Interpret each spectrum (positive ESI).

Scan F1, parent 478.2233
strong (>30%): 91.0549 [C7H7+] 120.0813 [C8H10N+] 145.1016 [C11H13+] 460.2120 [C28H30NO5+] 478.2220 [C28H32NO6+ precursor]
medium (5-30%): 93.0706 [C7H9+] 105.0704 [C8H9+] 119.0859 [C9H11+] 121.0654 [C8H9O+] 133.1016 [C10H13+] 146.0604 [C9H8NO+] 157.1020 [C12H13+] 173.0963 [C12H13O+] 195.1170 [C15H15+] 203.1070 [C13H15O2+] 251.1431 [C18H19O+] 292.1703 [C20H22NO+] 442.2011 [C28H28NO4+]
Identity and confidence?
The ion is C28H32NO6+. (p = 1.00). Retention 3.6 min.

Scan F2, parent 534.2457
strong (>30%): 458.2295 [C27H33NNaO4+] 534.2464 [C29H37NNaO7+ precursor]
medium (5-30%): 104.1074 [C5H14NO+] 184.0732 [C10H11NNaO+] 349.1643 367.1732 [C17H28NaO7+] 440.2173 [C24H33NaO6+•]
weak (<5%): 86.0973 [C5H12N+] 296.6854 329.1684 394.0455 508.2110
Which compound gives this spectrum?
The ion is C29H37NNaO7+. Another ion of the same compound would help confirm this. (p = 0.93). Retention 3.7 min.

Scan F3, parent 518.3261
strong (>30%): 86.0973 [C5H12N+] 104.1078 [C5H14NO+] 184.0740 [C5H15NO4P+] 518.3259 [C26H49NO7P+ precursor]
medium (5-30%): 60.0819 125.0005 [C2H6O4P+] 500.3141 [C26H47NO6P+]
weak (<5%): 71.0739
Identity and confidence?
Level 3: LPC 18:3 | C26H48NO7P | [M+H]+. The chain is known only by its carbons and double bonds. Retention 4.1 min.

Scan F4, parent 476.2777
strong (>30%): 335.2577 [C21H35O3+]
medium (5-30%): 55.0550 [C4H7+] 57.0343 [C3H5O+] 67.0550 [C5H7+] 79.0549 [C6H7+] 81.0705 [C6H9+] 83.0863 [C6H11+] 91.0546 [C7H7+] 93.0705 [C7H9+] 95.0861 [C7H11+] 107.0859 [C8H11+] 109.1014 [C8H13+] 121.1014 [C9H13+] 476.2795 [C23H43NO7P+ precursor]
weak (<5%): 69.0706 [C5H9+] 105.0704 [C8H9+] 133.1011 304.2625 [C20H34NO+]
Best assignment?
lysophosphatidylethanolamine; LPE 18:3; C23H42NO7P; [M+H]+. Retention 4.0 min.

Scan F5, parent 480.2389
strong (>30%): 91.0548 [C7H7+] 109.0653 [C7H9O+] 120.0812 [C8H10N+]
medium (5-30%): 71.0499 [C4H7O+] 81.0706 [C6H9+] 93.0704 [C7H9+] 95.0495 [C6H7O+] 105.0706 [C8H9+] 119.0858 [C9H11+] 133.1011 [C10H13+] 145.1015 [C11H13+] 155.0701 [C8H11O3+] 161.0962 [C11H13O+] 186.1280 [C13H16N+] 258.1489 [C16H20NO2+] 292.1702 [C20H22NO+] 310.1821 [C20H24NO2+] 480.2358 [C28H34NO6+ precursor]
Best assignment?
The ion is C28H34NO6+. (p = 0.98). Retention 3.9 min.
Ranked candidates: CC1CC=CC2C3OC3(C)C(C)C3C(Cc4ccccc4)NC(=O)C23OC(=O)OCCC(C)(O)C1=O as [M+H-H2O]+, p=10%; CC1C=COC(=O)OC23C(O)=NC(Cc4ccccc4)C2C(C)C2(C)OC2C3C=CCC(C)C1=O as [M+H]+, p=7%; other, p=83%

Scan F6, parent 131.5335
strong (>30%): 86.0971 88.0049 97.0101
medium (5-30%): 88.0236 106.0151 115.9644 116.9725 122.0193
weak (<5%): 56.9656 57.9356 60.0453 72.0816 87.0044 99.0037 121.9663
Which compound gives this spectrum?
Unassigned. Retention 3.5 min.

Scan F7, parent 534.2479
strong (>30%): 414.2038 [C25H29NNaO3+] 458.2304 [C27H33NNaO4+] 534.2466 [C29H37NNaO7+ precursor]
medium (5-30%): 316.1663 [C20H23NNaO+] 323.1501 [C17H23O6+] 330.1462 [C20H21NNaO2+]
weak (<5%): 53.9793 90.0867 117.8427 136.9227 156.0384 172.0739 309.7314 367.1758 [C19H27O7+] 372.1952 428.2212
What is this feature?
Likely formula C29H37NO7 ([M+Na]+, ion C29H37NNaO7+). (p = 0.98). Retention 3.9 min.

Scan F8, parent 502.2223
strong (>30%): 458.2300 [C27H33NNaO4+] 502.2183 [C28H33NNaO6+ precursor]
medium (5-30%): 240.0999 [C13H15NNaO2+] 349.1655 [C19H25O6+] 367.1754 [C20H26NNaO4+•] 440.2211 [C27H31NNaO3+]
weak (<5%): 268.1308 [C15H19NNaO2+] 428.2164
What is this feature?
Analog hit: Cytochalasine | CC1CC=CC2C3OC3(C)C(C)C3C(Cc4ccccc4)N=C(O)C23OC(=O)OC=CC(C)(O)C1=O | [M+Na]+ | delta -15.9949 | -O. Formula C28H33NO6, [M+Na]+. Suggests one oxygen fewer (a deoxy form). Retention 4.1 min.

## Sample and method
Acquired on: Orbitrap
Study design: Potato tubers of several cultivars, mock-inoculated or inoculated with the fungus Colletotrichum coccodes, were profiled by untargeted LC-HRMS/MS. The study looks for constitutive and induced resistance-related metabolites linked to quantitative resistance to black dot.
Run type: pooled QC
Keywords: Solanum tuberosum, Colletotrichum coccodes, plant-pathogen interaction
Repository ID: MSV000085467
